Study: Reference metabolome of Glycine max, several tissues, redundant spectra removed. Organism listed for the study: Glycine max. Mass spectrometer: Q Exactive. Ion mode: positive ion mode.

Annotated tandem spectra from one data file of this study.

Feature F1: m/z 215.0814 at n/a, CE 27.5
70.065 2
72.937 3
90.948 3
115.054 2
132.958 7
142.065 4
150.969 23
167.971 2
169.076 100 C11H9N2+ (CH2O2 lost)
191.971 3
209.982 3
215.081 26 precursor
-> Likely formula C12H10N2O2 ([M+H]+, ion C12H11N2O2+).
Candidates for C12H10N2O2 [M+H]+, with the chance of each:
  4,9-dihydro-3H-pyrido[3,4-b]indole-3-carboxylic acid, O=C(O)C1Cc2c([nH]c3ccccc23)C=N1 (0.46)
  2,3-dihydro-1H-perimidine-2-carboxylic acid, O=C(O)C1Nc2cccc3cccc(c23)N1 (0.04)
  not listed (0.50)

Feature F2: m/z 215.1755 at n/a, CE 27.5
55.054 5 C4H7+
57.070 4 C4H9+
69.070 7 C5H9+
71.086 36 C5H11+
82.065 5 C5H8N+
83.049 5 C5H7O+
85.065 5 C5H9O+
88.112 11 C5H14N+
98.975 6
100.076 19 C5H10NO+
111.044 9 C6H7O2+
116.986 6
128.070 7 C6H10NO2+ (C5H13N lost)
132.958 2
134.996 3
139.018 6
150.969 9
152.143 3
170.154 100 C10H20NO+ (CH3NO lost)
177.007 4
198.149 59 C11H20NO2+ (NH3 lost)
215.175 3 precursor
-> Likely formula C11H22N2O2 ([M+H]+, ion C11H23N2O2+).
Candidates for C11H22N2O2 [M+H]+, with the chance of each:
  N'-pentylhexanediamide, CCCCCNC(=O)CCCCC(N)=O (0.38)
  CCC(C)CNC(=O)CCCCC(N)=O (in silico) (0.07)
  N'-(3-methylbutyl)hexanediamide, CC(C)CCNC(=O)CCCCC(N)=O (0.04)
  not listed (0.51)

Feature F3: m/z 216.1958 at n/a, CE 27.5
55.055 100 C4H7+
57.070 33 C4H9+
67.054 19 C5H7+
69.070 80 C5H9+
71.085 12 C5H11+
79.054 14 C6H7+
81.070 46 C6H9+
83.085 93 C6H11+
93.070 25 C7H9+
95.085 31 C7H11+
97.028 40
97.065 22 C6H9O+
97.101 51 C7H13+
100.076 12 C5H10NO+
107.085 36 C8H11+
111.080 14 C7H11O+
121.101 22 C9H13+ (C3H13NO2 lost)
125.096 13
139.018 27
163.148 48 C12H19+ (2 H2O + NH3 lost)
181.158 29 C12H21O+ (H2O + NH3 lost)
198.185 15 C12H24NO+ (H2O lost)
-> Ion formula C12H26NO2+; adduct and structure open.

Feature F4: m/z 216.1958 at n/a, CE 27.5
57.070 17 C4H9+
58.065 9 C3H8N+
69.034 11 C4H5O+
70.065 10 C4H8N+
71.086 6 C5H11+
83.049 4
85.028 100 C4H5O2+
86.060 31 C4H8NO+
86.096 4 C5H12N+
97.007 5
97.028 21
100.076 40 C5H10NO+
111.044 4
115.039 10
121.007 4
127.039 4
139.018 23
155.070 4
156.175 4 C10H22N+ (C2H4O2 lost)
162.034 4
198.185 95 C12H24NO+ (H2O lost)
216.196 28 precursor
-> Likely formula C12H25NO2 ([M+H]+, ion C12H26NO2+).

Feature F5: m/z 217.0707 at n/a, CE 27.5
55.055 5 C4H7+
69.034 11 C4H5O+
70.065 2
83.049 8 C5H7O+
85.028 100 C4H5O2+
86.060 4
97.028 20 C5H5O2+
100.076 6
101.060 3
111.044 9 C6H7O2+
115.039 8 C5H7O3+
116.986 2
129.054 3
134.996 5
153.006 3
155.070 9 C8H11O3+ (CH2O3 lost)
173.081 6 C8H13O4+ (CO2 lost)
198.185 10
199.188 4
-> Ion formula C9H13O6+; adduct and structure open.

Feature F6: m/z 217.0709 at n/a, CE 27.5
53.002 2
55.055 12 C4H7+
56.965 3
69.034 63 C4H5O+
73.028 2
83.049 17 C5H7O+
85.028 17 C4H5O2+
97.028 100 C5H5O2+
98.975 7
101.059 5 C5H9O2+
111.044 15 C6H7O2+
115.039 12 C5H7O3+
116.986 13
129.054 5 C6H9O3+ (C3H4O3 lost)
134.996 18
153.007 5
155.070 17 C8H11O3+ (CH2O3 lost)
157.049 9 C7H9O4+ (C2H4O2 lost)
173.080 11 C8H13O4+ (CO2 lost)
-> Ion formula C9H13O6+; adduct and structure open.

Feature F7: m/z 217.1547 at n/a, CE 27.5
55.055 15 C4H7+
56.965 4
70.065 3
72.081 100 C4H10N+
83.049 3
84.044 2
84.081 4
86.096 3
88.039 3
98.975 22
111.044 3
116.986 27
118.086 2
119.019 2
130.032 2
134.996 27
153.007 8
155.071 3
173.080 2
195.018 2
199.054 2
217.154 3 precursor
-> Likely formula C10H20N2O3 ([M+H]+, ion C10H21N2O3+).
Candidates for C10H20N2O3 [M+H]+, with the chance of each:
  Valylvaline, CC(C)C(N)C(=O)NC(C(=O)O)C(C)C (0.32)
  2-(2-aminopentanoylamino)-3-methylbutanoic acid, CCCC(N)C(=O)NC(C(=O)O)C(C)C (0.03)
  not listed (0.65)

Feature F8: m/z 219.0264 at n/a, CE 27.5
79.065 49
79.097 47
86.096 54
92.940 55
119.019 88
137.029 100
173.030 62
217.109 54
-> Not annotated.

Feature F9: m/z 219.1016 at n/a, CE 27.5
56.965 11
91.054 24 C7H7+
105.070 15 C8H9+
115.054 13 C9H7+
116.986 14
117.070 15 C9H9+
128.062 13 C10H8+•
129.070 64 C10H9+ (C3H6O3 lost)
131.085 58 C10H11+ (C3H4O3 lost)
134.996 17
141.070 56 C11H9+ (C2H6O3 lost)
157.064 23 C11H9O+ (C2H6O2 lost)
158.072 33 C11H10O+•
159.080 23 C11H11O+ (C2H4O2 lost)
159.117 20
169.064 19 C12H9O+ (CH6O2 lost)
174.067 100 C11H10O2+•
175.075 10 C11H11O2+ (C2H4O lost)
186.067 23 C12H10O2+•
189.091 71 C12H13O2+ (CH2O lost)
201.091 33 C13H13O2+ (H2O lost)
219.101 69 precursor
-> Ion formula C13H15O3+; adduct and structure open.

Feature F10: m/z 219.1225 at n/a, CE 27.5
67.054 36 C5H7+
79.054 5 C6H7+
81.070 34 C6H9+
93.069 5 C7H9+
95.049 6 C6H7O+
95.085 13 C7H11+
109.101 100 C8H13+
111.044 6 C6H7O2+
116.985 6
119.085 7 C9H11+
125.060 5 C7H9O2+ (C3H10O3 lost)
132.080 11
134.996 8
137.096 61 C9H13O+ (CH6O4 lost)
147.080 7 C10H11O+ (H8O4 lost)
155.107 16 C9H15O2+ (CH2O2 + H2O lost)
159.091 8
160.075 47
165.091 28 C10H13O2+ (3 H2O lost)
183.101 7 C10H15O3+ (2 H2O lost)
201.112 9 C10H17O4+ (H2O lost)
202.086 14
-> Likely formula C10H18O5 ([M+H]+, ion C10H19O5+).

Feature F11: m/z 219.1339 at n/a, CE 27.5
58.053 7
68.050 6 C4H6N+
69.070 14 C5H9+
70.065 4 C4H8N+
72.081 4
84.081 10 C5H10N+
86.096 100 C5H12N+
88.039 40 C3H6NO2+
90.055 6 C3H8NO2+
98.096 7 C6H12N+
100.039 2
110.096 17 C7H12N+
112.112 10 C7H14N+
116.986 2
119.019 4
127.123 12 C7H15N2+ (C2H4O4 lost)
132.101 5 C6H14NO2+ (C3H5NO2 lost)
144.102 9 C7H14NO2+ (C2H5NO2 lost)
156.102 3
173.128 39 C8H17N2O2+ (CH2O2 lost)
202.107 5 C9H16NO4+ (NH3 lost)
219.134 16 precursor
-> Likely formula C9H18N2O4 ([M+H]+, ion C9H19N2O4+). Class: Carboxylic acids and derivatives.
Candidates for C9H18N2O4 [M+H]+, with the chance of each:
  CC(C)CC(NCC(N)C(=O)O)C(=O)O (in silico) (0.17)
  2,4-diamino-3-(2-methylpropyl)pentanedioic acid, CC(C)CC(C(N)C(=O)O)C(N)C(=O)O (0.05)
  not listed (0.78)

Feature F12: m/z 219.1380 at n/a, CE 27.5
55.018 7 C3H3O+
57.034 14 C3H5O+
67.054 8 C5H7+
71.049 9 C4H7O+
79.054 11 C6H7+
81.070 13 C6H9+
91.054 32 C7H7+
93.070 7 C7H9+
105.070 31 C8H9+
117.070 43 C9H9+
119.085 19 C9H11+
123.116 10 C9H15+ (C5H4O2 lost)
129.069 15 C10H9+ (C4H10O2 lost)
131.085 51 C10H11+ (C4H8O2 lost)
145.101 22 C11H13+ (C3H6O2 lost)
147.080 40 C10H11O+ (C4H8O lost)
155.085 10 C12H11+ (C2H8O2 lost)
157.101 14 C12H13+ (C2H6O2 lost)
159.117 100 C12H15+ (C2H4O2 lost)
173.133 10 C13H17+ (CH2O2 lost)
201.128 19 C14H17O+ (H2O lost)
219.137 44 precursor
-> Ion formula C14H19O2+; adduct and structure open.

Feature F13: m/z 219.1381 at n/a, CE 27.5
57.034 16 C3H5O+
79.054 12 C6H7+
91.054 41 C7H7+
105.070 31 C8H9+
116.986 16
117.070 43 C9H9+
119.085 22 C9H11+
129.069 36 C10H9+ (C4H10O2 lost)
131.085 69 C10H11+ (C4H8O2 lost)
134.996 15
141.069 23 C11H9+ (C3H10O2 lost)
145.101 18 C11H13+ (C3H6O2 lost)
147.080 45 C10H11O+ (C4H8O lost)
157.101 16 C12H13+ (C2H6O2 lost)
159.080 13 C11H11O+ (C3H8O lost)
159.117 100 C12H15+ (C2H4O2 lost)
173.133 13 C13H17+ (CH2O2 lost)
174.067 47
189.091 37 C12H13O2+ (C2H6 lost)
201.090 13
201.127 17 C14H17O+ (H2O lost)
219.137 46 precursor
-> Ion formula C14H19O2+; adduct and structure open.

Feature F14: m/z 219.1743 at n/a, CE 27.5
55.018 2
55.054 3 C4H7+
56.965 4
57.070 2 C4H9+
67.054 3 C5H7+
69.070 4 C5H9+
79.055 2 C6H7+
81.070 8 C6H9+
91.054 4 C7H7+
93.070 4 C7H9+
105.070 4 C8H9+
119.085 14 C9H11+
121.101 5 C9H13+ (C6H10O lost)
123.080 3 C8H11O+ (C7H12 lost)
133.101 9 C10H13+ (C5H10O lost)
134.996 4
145.101 3 C11H13+ (C4H10O lost)
147.080 2 C10H11O+ (C5H12 lost)
161.132 5 C12H17+ (C3H6O lost)
165.151 2
203.142 54 C14H19O+ (CH4 lost)
219.174 100 precursor
-> Ion formula C15H23O+; adduct and structure open. Class: Benzene and substituted derivatives.

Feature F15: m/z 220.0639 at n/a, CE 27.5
56.050 26 C3H6N+
58.995 25 C2H3S+
73.010 5 C3H5S+
79.054 4 C6H7+
86.006 9 C3H4NS+
86.990 21 C3H3OS+
87.014 31
88.021 24 C3H6NS+
88.076 20 C4H10NO+
103.021 9 C4H7OS+
105.000 6 C3H5O2S+
107.085 7 C8H11+
114.037 71 C5H8NS+
116.071 5 C5H10NO2+
116.986 5
126.055 4 C6H8NO2+ (C2H6O2S lost)
134.996 5
146.063 12 C6H12NOS+ (C2H2O3 lost)
149.096 5
160.042 54 C6H10NO2S+ (C2H4O2 lost)
174.058 100 C7H12NO2S+ (CH2O2 lost)
220.064 24 precursor
-> Likely formula C8H13NO4S ([M+H]+, ion C8H14NO4S+).
Candidates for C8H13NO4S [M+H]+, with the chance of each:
  COC(=O)C(C)N1CSCC1C(=O)O (in silico) (0.16)
  not listed (0.84)

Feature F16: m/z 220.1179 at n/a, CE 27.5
57.070 11 C4H9+
59.049 9 C3H7O+
67.054 10 C5H7+
69.070 7 C5H9+
70.029 13 C3H4NO+
72.044 26 C3H6NO+
73.028 6 C3H5O2+
85.065 15 C5H9O+
90.055 100 C3H8NO2+
95.049 12 C6H7O+
98.023 26 C4H4NO2+
103.075 7 C5H11O2+
116.034 12 C4H6NO3+
124.075 24 C7H10NO+ (C2H8O4 lost)
130.065 8
132.044 6
142.086 8 C7H12NO2+ (C2H6O3 lost)
158.060 10
175.086 5
184.096 13 C9H14NO3+ (2 H2O lost)
202.107 20 C9H16NO4+ (H2O lost)
220.118 28 precursor
-> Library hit: pantothenic acid; C9H17NO5; [M+H]+; N(CCC(=O)O)C(=O)C(O)C(C)(C)CO.

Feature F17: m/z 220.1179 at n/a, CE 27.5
57.070 11 C4H9+
59.049 8 C3H7O+
67.054 10 C5H7+
69.070 6 C5H9+
70.029 13 C3H4NO+
72.044 20 C3H6NO+
73.028 3 C3H5O2+
85.065 19 C5H9O+
90.055 100 C3H8NO2+
92.109 2
95.049 11 C6H7O+
96.080 3 C6H10N+
98.024 25 C4H4NO2+
103.075 9 C5H11O2+
113.059 2 C6H9O2+
116.034 15 C4H6NO3+
124.076 26 C7H10NO+ (C2H8O4 lost)
142.086 10 C7H12NO2+ (C2H6O3 lost)
184.097 15 C9H14NO3+ (2 H2O lost)
202.107 20 C9H16NO4+ (H2O lost)
220.118 26 precursor
-> Level 2: pantothenic acid | C9H17NO5 | [M+H]+ | CC(C)(CO)C(O)C(=O)NCCC(=O)O

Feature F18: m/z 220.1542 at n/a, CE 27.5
59.049 5 C3H7O+
69.070 3
71.049 55 C4H7O+
79.054 10 C6H7+
81.070 35 C6H9+
93.070 12 C7H9+
95.085 13 C7H11+
97.065 9 C6H9O+
103.054 3
105.070 12 C8H9+
107.049 3
107.085 10 C8H11+
121.101 94 C9H13+ (CH9NO4 lost)
123.117 23 C9H15+ (CH7NO4 lost)
125.059 14 C7H9O2+ (C3H13NO2 lost)
125.096 4
139.111 38 C9H15O+ (CH7NO3 lost)
149.096 6 C10H13O+ (H9NO3 lost)
167.107 33 C10H15O2+ (2 H2O + NH3 lost)
185.117 100 C10H17O3+ (H2O + NH3 lost)
-> Likely formula C10H18O4 ([M+NH4]+, ion C10H22NO4+).

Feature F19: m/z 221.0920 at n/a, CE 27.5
94.065 5 C6H8N+
130.065 100 C9H8N+ (C2H5NO3 lost)
132.044 55 C8H6NO+ (C3H7NO2 lost)
157.076 62 C10H9N2+ (CH2O2 + H2O lost)
158.060 73 C10H8NO+ (CH5NO2 lost)
175.086 38 C10H11N2O+ (CH2O2 lost)
203.081 21 C11H11N2O2+ (H2O lost)
204.065 3
221.092 4 precursor
-> Likely formula C11H12N2O3 ([M+H]+, ion C11H13N2O3+).
Candidates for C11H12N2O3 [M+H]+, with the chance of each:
  Oxindolylalanine, NC(CC1C(=O)Nc2ccccc21)C(=O)O (0.39)
  2-amino-3-(3-hydroxyindol-3-yl)propanoic acid, NC(CC1(O)C=Nc2ccccc21)C(=O)O (0.05)
  2-(3-amino-2-oxo-3,4-dihydro-1H-quinolin-4-yl)acetic acid, NC1C(=O)Nc2ccccc2C1CC(=O)O (0.04)
  NC1CC2(O)C(O)c3ccccc3N2C1=O (in silico) (0.03)
  not listed (0.49)

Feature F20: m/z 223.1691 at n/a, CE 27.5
55.055 7 C4H7+
67.054 42 C5H7+
69.070 2
79.054 19 C6H7+
81.070 100 C6H9+
91.054 2
93.070 11 C7H9+
95.085 77 C7H11+
107.085 8 C8H11+
109.101 13 C8H13+
121.101 5 C9H13+
131.086 2
134.996 3
145.101 3
149.024 4
187.148 3
223.169 5 precursor
-> Ion formula C14H23O2+; adduct and structure open.

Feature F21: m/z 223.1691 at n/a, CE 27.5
55.055 8 C4H7+
56.965 4
67.054 33 C5H7+
69.070 2
79.054 16 C6H7+
81.070 100 C6H9+
93.070 9 C7H9+
95.085 74 C7H11+
98.975 10
99.979 3
105.070 4
107.085 6 C8H11+
109.101 14 C8H13+
116.986 11
117.989 4
121.101 5 C9H13+
134.996 13
136.000 2
145.101 3
153.007 4
187.148 3
223.168 6 precursor
-> Ion formula C14H23O2+; adduct and structure open.

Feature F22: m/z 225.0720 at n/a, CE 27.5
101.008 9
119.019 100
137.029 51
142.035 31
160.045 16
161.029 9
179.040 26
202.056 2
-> No annotation.

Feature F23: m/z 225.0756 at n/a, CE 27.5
67.054 8
91.054 100 C7H7+ benzyl/tropylium
95.049 6 C6H7O+
95.085 21
105.070 8
118.041 10 C8H6O+•
119.019 6
119.049 89 C8H7O+
119.085 11
123.080 6
132.020 8
133.101 7
147.044 65 C9H7O2+ coumaroyl acylium
147.080 6
149.023 15 C8H5O3+ (C3H8O2 lost)
161.096 12
164.047 11 C9H8O3+•
175.039 68 C10H7O3+ (CH6O2 lost)
179.070 10 C10H11O3+ (CH2O2 lost)
189.090 5
192.041 34 C10H8O4+•
207.065 72 C11H11O4+ (H2O lost)
-> Sinapic acid, C11H12O5, [M+H]+, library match (level 2). SMILES C(=O)(O)C=Cc1cc(OC)c(O)c(OC)c1

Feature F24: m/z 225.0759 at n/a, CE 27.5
65.039 6 C5H5+
89.038 3 C7H5+
91.054 99 C7H7+ benzyl/tropylium
95.049 4 C6H7O+
118.041 14 C8H6O+•
119.019 4
119.049 100 C8H7O+
121.028 3 C7H5O2+
132.020 9
135.043 5 C8H7O2+ (C3H6O3 lost)
136.051 4
137.029 3
146.036 5
147.044 79 C9H7O2+ coumaroyl acylium
149.023 16 C8H5O3+ (C3H8O2 lost)
157.040 7
164.046 13 C9H8O3+•
175.039 74 C10H7O3+ (CH6O2 lost)
177.018 7 C9H5O4+ (C2H8O lost)
179.070 11 C10H11O3+ (CH2O2 lost)
192.041 36 C10H8O4+•
207.065 80 C11H11O4+ (H2O lost)
-> Neutral formula C11H12O5 ([M+H]+); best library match Sinapic acid, SMILES COc1cc(C=CC(=O)O)cc(OC)c1O.

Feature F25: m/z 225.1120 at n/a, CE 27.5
56.965 89
67.054 22 C5H7+
71.049 18 C4H7O+
79.054 41 C6H7+
81.070 21 C6H9+
91.054 39 C7H7+
95.049 25 C6H7O+
99.044 23 C5H7O2+
105.070 40 C8H9+
107.049 34 C7H7O+
109.101 57 C8H13+
119.019 34
119.085 32 C9H11+
128.062 18 C10H8+•
133.101 23 C10H13+ (C2H4O4 lost)
137.030 30
137.096 61 C9H13O+ (C3H4O3 lost)
143.085 24 C11H11+ (CH6O4 lost)
147.080 31 C10H11O+ (C2H6O3 lost)
161.096 100 C11H13O+ (CH2O2 + H2O lost)
165.091 35 C10H13O2+ (C2H4O2 lost)
207.065 16
-> Ion formula C12H17O4+; adduct and structure open.
